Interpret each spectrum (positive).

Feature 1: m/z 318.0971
214.048 ... 4
230.081 ... 4 <C13H12NO3+ loss of C3H4O3>
232.062 ... 4
242.044 ... 8 <C13H8NO4+ loss of C3H8O2>
246.039 ... 7 <C12H8NO5+ loss of C4H8O>
257.069 ... 43 <C14H11NO4+•>
258.075 ... 15
260.055 ... 34 <C13H10NO5+ loss of C3H6O>
273.062 ... 3
285.063 ... 49 <C15H11NO5+•>
286.067 ... 8
288.050 ... 18 <C14H10NO6+ loss of C2H6>
289.053 ... 4
298.167 ... 3
302.066 ... 8 <C15H12NO6+ loss of CH4>
303.073 ... 100 <C15H13NO6+•>
304.076 ... 13
318.097 ... 64 <C16H16NO6+ precursor>
Annotation?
C16H16NO6+; most likely C16H15NO6 as [M+H]+. No structure assigned. Class: Quinolines and derivatives. Retention time: 4.8 min.

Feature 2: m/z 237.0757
133.028 ... 5 <C8H5O2+ loss of C4H8O3>
147.007 ... 4
151.038 ... 9 <C8H7O3+ loss of C4H6O2>
163.039 ... 3
176.046 ... 6
178.026 ... 11 <C9H6O4+•>
179.033 ... 15 <C9H7O4+ loss of C3H6O>
191.034 ... 25 <C10H7O4+ loss of C2H6O>
192.040 ... 4
193.049 ... 46 <C10H9O4+ loss of C2H4O>
194.055 ... 6
207.029 ... 100 <C10H7O5+ loss of C2H6>
208.033 ... 8
221.044 ... 12 <C11H9O5+ loss of CH4>
222.052 ... 40 <C11H10O5+•>
223.056 ... 4
225.039 ... 6
237.076 ... 19 <C12H13O5+ precursor>
Identity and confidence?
C12H13O5+; most likely C12H12O5 as [M+H]+. No structure assigned. Class: Coumarins and derivatives. Retention time: 4.8 min.
Ranked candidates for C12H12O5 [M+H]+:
  5,7,8-Trimethoxycoumarin, COc1cc(OC)c2ccc(=O)oc2c1OC (26%)
  5,6,7-Trimethoxycoumarin, COc1cc2oc(=O)ccc2c(OC)c1OC (14%)
  5,6,7-trimethoxyisochromen-1-one, COc1cc2c(=O)occc2c(OC)c1OC (3%)
  none of these (57%)

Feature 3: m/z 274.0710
91.056 ... 3
119.050 ... 6 <C8H7O+ loss of C6H5NO4>
147.044 ... 13 <C9H7O2+ loss of C5H5NO3>
153.019 ... 44 <C7H5O4+ loss of C7H7NO>
154.022 ... 4
203.058 ... 7 <C11H9NO3+•>
214.048 ... 3
228.067 ... 4
230.043 ... 5
231.052 ... 41 <C12H9NO4+•>
232.059 ... 5
242.045 ... 3 <C13H8NO4+ loss of CH4O>
244.069 ... 3
256.063 ... 3
257.066 ... 9
259.047 ... 18 <C13H9NO5+•>
272.091 ... 6
274.070 ... 100 <C14H12NO5+ precursor>
Best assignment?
C14H12NO5+; most likely C14H11NO5 as [M+H]+. No structure assigned. Retention time: 4.9 min.

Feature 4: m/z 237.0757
123.044 ... 5 <C7H7O2+ loss of C5H6O3>
147.044 ... 21 <C9H7O2+ loss of C3H6O3>
148.052 ... 20 <C9H8O2+•>
151.039 ... 8 <C8H7O3+ loss of C4H6O2>
163.039 ... 7 <C9H7O3+ loss of C3H6O2>
175.039 ... 7 <C10H7O3+ loss of C2H6O2>
176.047 ... 49 <C10H8O3+•>
178.062 ... 5
179.034 ... 15 <C9H7O4+ loss of C3H6O>
191.034 ... 10 <C10H7O4+ loss of C2H6O>
193.050 ... 13 <C10H9O4+ loss of C2H4O>
204.041 ... 12 <C11H8O4+•>
205.013 ... 14
207.029 ... 100 <C10H7O5+ loss of C2H6>
208.032 ... 8
221.044 ... 23 <C11H9O5+ loss of CH4>
222.051 ... 10
237.076 ... 29 <C12H13O5+ precursor>
What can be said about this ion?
C12H13O5+; most likely C12H12O5 as [M+H]+. No structure assigned. Retention time: 4.9 min.

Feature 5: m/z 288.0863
227.058 ... 10
228.058 ... 3
230.044 ... 13
231.048 ... 3
255.052 ... 38 <C14H9NO4+•>
256.057 ... 6
258.040 ... 66 <C13H8NO5+ loss of C2H6>
259.042 ... 9
272.052 ... 3
273.063 ... 100 <C14H11NO5+•>
274.066 ... 12
288.086 ... 29 <C15H14NO5+ precursor>
Identity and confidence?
C15H14NO5+; most likely C15H13NO5 as [M+H]+. No structure assigned. Retention time: 4.9 min.
Ranked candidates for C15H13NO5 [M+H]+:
  COc1cc2[nH]c3c(O)cccc3c(=O)c2c(O)c1OC (in silico) (9%)
  COc1c(O)c(OC)c2c(c1O)-c1nccc(C)c1C2=O (in silico) (3%)
  none of these (88%)

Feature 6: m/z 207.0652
91.054 ... 9
121.029 ... 6 <C7H5O2+ loss of C4H6O2>
121.065 ... 30 <C8H9O+ loss of C3H2O3>
133.064 ... 6 <C9H9O+ loss of C2H2O3>
134.036 ... 6
135.044 ... 10 <C8H7O2+ loss of C3H4O2>
146.036 ... 7
148.052 ... 17 <C9H8O2+•>
149.023 ... 55 <C8H5O3+ loss of C3H6O>
151.075 ... 27 <C9H11O2+ loss of C2O2>
162.031 ... 11 <C9H6O3+•>
163.039 ... 39 <C9H7O3+ loss of C2H4O>
163.075 ... 16 <C10H11O2+ loss of CO2>
164.047 ... 68 <C9H8O3+•>
191.034 ... 13 <C10H7O4+ loss of CH4>
192.042 ... 90 <C10H8O4+•>
193.045 ... 7
207.065 ... 100 <C11H11O4+ precursor>
What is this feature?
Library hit: Citropten; C11H10O4; [M+H]+; COc1cc(OC)c2ccc(=O)oc2c1. Retention time: 5.1 min.

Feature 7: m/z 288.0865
216.065 ... 3
230.045 ... 5 <C12H8NO4+ loss of C3H6O>
245.068 ... 5
273.063 ... 100 <C14H11NO5+•>
274.066 ... 14
275.069 ... 2
288.086 ... 12 <C15H14NO5+ precursor>
Identity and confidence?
C15H14NO5+; most likely C15H13NO5 as [M+H]+. No structure assigned. Retention time: 5.1 min.

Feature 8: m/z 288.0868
216.066 ... 3
230.045 ... 4
245.068 ... 5
273.063 ... 100 <C14H11NO5+•>
274.067 ... 12
275.067 ... 2
288.086 ... 13 <C15H14NO5+ precursor>
Identity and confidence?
C15H14NO5+; most likely C15H13NO5 as [M+H]+. No structure assigned. Retention time: 5.1 min.

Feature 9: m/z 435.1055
207.064 ... 3
208.070 ... 3
229.047 ... 100 <C11H10NaO4+>
230.048 ... 11
244.048 ... 9
247.058 ... 19 <C11H12NaO5+ loss of C11H8O3>
248.061 ... 4
253.055 ... 19
254.054 ... 3
419.125 ... 2
What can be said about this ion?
Ion formula C22H20NaO8+; adduct and structure open. Retention time: 5.1 min.

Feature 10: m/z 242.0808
144.079 ... 2
167.071 ... 1
168.081 ... 3 <C12H10N+ loss of C2H2O3>
172.076 ... 3 <C11H10NO+ loss of C3H2O2>
173.083 ... 3
180.139 ... 1
181.052 ... 1
186.055 ... 1
196.076 ... 4 <C13H10NO+ loss of CH2O2>
199.063 ... 2
200.070 ... 15 <C12H10NO2+ loss of C2H2O>
201.070 ... 1
214.085 ... 2
224.070 ... 1
227.057 ... 43 <C13H9NO3+•>
228.060 ... 5
242.081 ... 100 <C14H12NO3+ precursor>
What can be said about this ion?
C14H12NO3+; most likely C14H11NO3 as [M+H]+. No structure assigned. Class: Quinolines and derivatives. Retention time: 5.1 min.
Ranked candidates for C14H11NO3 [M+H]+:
  1,3-dihydroxy-N-methylacridone, Cn1c2ccccc2c(=O)c2c(O)cc(O)cc21 (49%)
  3,8-dihydroxy-5-methylphenanthridin-6-one, Cn1c(=O)c2cc(O)ccc2c2ccc(O)cc21 (6%)
  1,3-dihydroxy-8-methyl-10H-acridin-9-one, Cc1cccc2[nH]c3cc(O)cc(O)c3c(=O)c12 (5%)
  none of these (40%)

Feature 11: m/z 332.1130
242.044 ... 3 <C13H8NO4+ loss of C4H10O2>
256.059 ... 2
259.048 ... 3
260.055 ... 16 <C13H10NO5+ loss of C4H8O>
271.084 ... 2
274.071 ... 8 <C14H12NO5+ loss of C3H6O>
284.055 ... 3 <C15H10NO5+ loss of C2H8O>
299.078 ... 5
302.066 ... 30 <C15H12NO6+ loss of C2H6>
303.069 ... 5
317.089 ... 100 <C16H15NO6+•>
318.092 ... 15
319.095 ... 2
332.113 ... 27 <C17H18NO6+ precursor>
Identity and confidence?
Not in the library, but it fragments like buxifoliadine-H (COc1c(O)ccc2c(=O)c3c(O)cc(O)c(OC)c3n(C)c12) offset by +14.0157 = +CH2. Formula C17H17NO6, [M+H]+. The link is tentative. Retention time: 5.1 min.

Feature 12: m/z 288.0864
216.066 ... 3
217.072 ... 2
230.045 ... 6 <C12H8NO4+ loss of C3H6O>
245.068 ... 12 <C13H11NO4+•>
273.063 ... 100 <C14H11NO5+•>
274.066 ... 14
275.069 ... 2
288.086 ... 100 <C15H14NO5+ precursor>
Which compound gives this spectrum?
C15H14NO5+; most likely C15H13NO5 as [M+H]+. No structure assigned. Retention time: 5.2 min.

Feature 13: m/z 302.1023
198.054 ... 5 <C12H8NO2+ loss of C4H8O3>
213.079 ... 4
226.050 ... 8 <C13H8NO3+ loss of C3H8O2>
239.058 ... 3
240.066 ... 2 <C14H10NO3+ loss of C2H6O2>
241.073 ... 67 <C14H11NO3+•>
242.075 ... 9
244.061 ... 6 <C13H10NO4+ loss of C3H6O>
257.067 ... 4
258.076 ... 6 <C14H12NO4+ loss of C2H4O>
269.068 ... 67 <C15H11NO4+•>
270.071 ... 9
272.055 ... 19 <C14H10NO5+ loss of C2H6>
273.059 ... 3
286.071 ... 8 <C15H12NO5+ loss of CH4>
287.079 ... 100 <C15H13NO5+•>
288.082 ... 14
302.102 ... 55 <C16H16NO5+ precursor>
What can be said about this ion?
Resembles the [M+H]+ spectrum of 2-hydroxy-1,3-dimethoxy-10-methylacridin-9-one (COc1cc2c(c(OC)c1O)c(=O)c1ccccc1n2C, m/z 286.1074); the precursor differs by +O. So [M+H]+ of C16H15NO5. Most simply an extra oxygen (hydroxylated or oxidized form), position undetermined. The formula is firmer than the structure. Retention time: 5.2 min.

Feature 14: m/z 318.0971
186.056 ... 3 <C11H8NO2+ loss of C5H8O4>
229.073 ... 12 <C13H11NO3+•>
230.078 ... 4
231.027 ... 2
257.068 ... 36 <C14H11NO4+•>
258.073 ... 6
260.053 ... 5
261.055 ... 2
273.063 ... 5 <C14H11NO5+•>
274.070 ... 5
275.078 ... 4
285.062 ... 38 <C15H11NO5+•>
286.066 ... 8
288.052 ... 4
302.065 ... 14 <C15H12NO6+ loss of CH4>
303.073 ... 45 <C15H13NO6+•>
304.077 ... 5
318.097 ... 100 <C16H16NO6+ precursor>
Annotation?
C16H16NO6+; most likely C16H15NO6 as [M+H]+. No structure assigned. Retention time: 5.3 min.

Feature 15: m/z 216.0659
117.058 ... 6
145.054 ... 20
146.059 ... 4
198.111 ... 4
201.042 ... 100 <C11H7NO3+•>
202.047 ... 4
216.065 ... 37 <C12H10NO3+ precursor>
Annotation?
C12H10NO3+; most likely C12H9NO3 as [M+H]+. No structure assigned. Retention time: 5.3 min.
Ranked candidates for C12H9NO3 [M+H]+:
  4-methoxy-9H-furo[2,3-b]quinolin-7-one, COc1c2ccc(=O)cc-2[nH]c2occc12 (17%)
  Robustine, COc1c2ccoc2nc2c(O)cccc12 (7%)
  COc1c(O)ccc2cc3ccoc3nc12 (5%)
  8-methoxy-9H-furo[2,3-b]quinolin-4-one, COc1cccc2c(O)c3ccoc3nc12 (3%)
  none of these (68%)

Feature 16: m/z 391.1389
177.054 ... 3
183.028 ... 7 <C8H7O5+>
198.051 ... 3
208.038 ... 5
211.024 ... 28 <C9H7O6+ loss of C11H16O2>
212.026 ... 3
226.047 ... 35 <C10H10O6+•>
227.053 ... 3
229.035 ... 3
231.030 ... 5
233.044 ... 2
241.071 ... 100 <C11H13O6+ loss of C9H10O2>
242.073 ... 15
243.076 ... 2
244.058 ... 3
359.079 ... 3
Which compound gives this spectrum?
C20H23O8+; most likely C20H22O8 as [M+H]+. No structure assigned. Retention time: 5.3 min.
Ranked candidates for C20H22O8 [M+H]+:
  COc1ccc(C=CC(=O)c2c(O)c(OC)c(OC)c(OC)c2OC)cc1O (13%)
  COc1cc(C2CC(=O)c3c(OC)c(OC)c(OC)c(OC)c3O2)ccc1O (in silico) (4%)
  COc1ccc(C2CC(=O)c3c(OC)c(OC)c(OC)c(OC)c3O2)cc1O (in silico) (3%)
  none of these (80%)

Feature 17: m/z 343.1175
181.013 ... 3 <C8H5O5+ loss of C11H14O>
285.075 ... 7 <C16H13O5+ loss of C3H6O>
313.071 ... 100 <C17H13O6+ loss of C2H6>
314.074 ... 16
315.076 ... 3
328.093 ... 10 <C18H16O6+•>
343.118 ... 35 <C19H19O6+ precursor>
Best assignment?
[M+H]+, C19H18O6, COc1ccc(-c2cc(=O)c3c(OC)cc(OC)c(OC)c3o2)cc1, 6-Demethoxytangeretin [level 2]. Compound class: Flavonoids. Retention time: 5.5 min.

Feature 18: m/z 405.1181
314.042 ... 4
329.066 ... 7 <C17H13O7+ loss of C3H8O2>
332.053 ... 8
347.076 ... 27 <C17H15O8+ loss of C3H6O>
348.079 ... 5
357.060 ... 8 <C18H13O8+ loss of C2H8O>
360.047 ... 4
372.084 ... 5
375.071 ... 100 <C18H15O9+ loss of C2H6>
376.074 ... 21
377.077 ... 3
390.095 ... 17 <C19H18O9+•>
391.097 ... 4
405.118 ... 27 <C20H21O9+ precursor>
What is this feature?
C20H21O9+; most likely C20H20O9 as [M+H]+. No structure assigned. Class: Flavonoids. Retention time: 5.5 min.

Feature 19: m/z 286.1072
182.060 ... 6 <C12H8NO+ loss of C4H8O3>
197.083 ... 10 <C13H11NO+•>
223.064 ... 4
225.078 ... 82 <C14H11NO2+•>
226.082 ... 12
228.066 ... 6 <C13H10NO3+ loss of C3H6O>
241.073 ... 7
242.079 ... 7
253.073 ... 82 <C15H11NO3+•>
254.076 ... 13
256.060 ... 4
258.077 ... 3
270.077 ... 9
271.084 ... 100 <C15H13NO4+•>
272.087 ... 13
286.107 ... 58 <C16H16NO4+ precursor>
Identity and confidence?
C16H16NO4+; most likely C16H15NO4 as [M+H]+. No structure assigned. Retention time: 5.6 min.
Ranked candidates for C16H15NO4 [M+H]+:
  Arborinine, COc1cc2c(c(O)c1OC)c(=O)c1ccccc1n2C (12%)
  2-hydroxy-1,3-dimethoxy-10-methylacridin-9-one, COc1cc2c(c(OC)c1O)c(=O)c1ccccc1n2C (3%)
  none of these (85%)

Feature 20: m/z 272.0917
201.078 ... 4
214.050 ... 10 <C12H8NO3+ loss of C3H6O>
228.065 ... 3
229.073 ... 20 <C13H11NO3+•>
230.077 ... 3
244.097 ... 5 <C14H14NO3+ loss of CO>
257.068 ... 100 <C14H11NO4+•>
258.071 ... 14
272.091 ... 89 <C15H14NO4+ precursor>
What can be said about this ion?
C15H14NO4+; most likely C15H13NO4 as [M+H]+. No structure assigned. Retention time: 5.6 min.
Ranked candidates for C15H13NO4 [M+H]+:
  6,8-dimethoxy-3-methyl-9H-carbazole-1,4-dione, COc1cc(OC)c2[nH]c3c(c2c1)C(=O)C(C)=CC3=O (10%)
  5,7-dimethoxy-3-methyl-9H-carbazole-1,4-dione, COc1cc(OC)c2c3c([nH]c2c1)C(=O)C=C(C)C3=O (7%)
  3,6-dimethoxy-2-methyl-9H-carbazole-1,4-dione, COC1=C(C)C(=O)c2[nH]c3ccc(OC)cc3c2C1=O (4%)
  8-hydroxy-3,7-dimethoxy-4-methylindeno[1,2-b]pyridin-5-one, COc1cc2c(cc1O)-c1ncc(OC)c(C)c1C2=O (3%)
  none of these (76%)

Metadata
Source given for the study: food metagenome
Acquired on: maXis
Sample: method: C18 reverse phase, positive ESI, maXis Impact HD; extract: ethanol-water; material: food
Study: GFOP - Food - Plate1-26;28
